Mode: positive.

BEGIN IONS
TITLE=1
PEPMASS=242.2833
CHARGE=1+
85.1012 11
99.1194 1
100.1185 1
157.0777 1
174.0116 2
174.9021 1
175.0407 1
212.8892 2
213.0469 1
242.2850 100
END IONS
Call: Ion formula C16H36N+; adduct and structure open. Class: Organonitrogen compounds. Confidence 0.99. RT = 10.3 min.
Fragment ions: m/z 85.1012 C6H13+; m/z 242.2850 precursor

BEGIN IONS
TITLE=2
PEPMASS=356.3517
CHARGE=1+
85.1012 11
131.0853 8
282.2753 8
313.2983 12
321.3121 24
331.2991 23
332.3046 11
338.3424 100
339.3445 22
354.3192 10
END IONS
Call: Ion formula C22H46NO2+; adduct and structure open. Confidence 0.98. RT = 7.1 min.
Fragment ions: m/z 85.1012 C6H13+; m/z 338.3424 C22H44NO+ (loss of H2O)

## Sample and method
Mass spectrometer: maXis
Study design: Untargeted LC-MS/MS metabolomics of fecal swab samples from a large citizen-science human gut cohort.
Run type: blank
Data set: AmericanGut3K dataset
Tags: Fecal
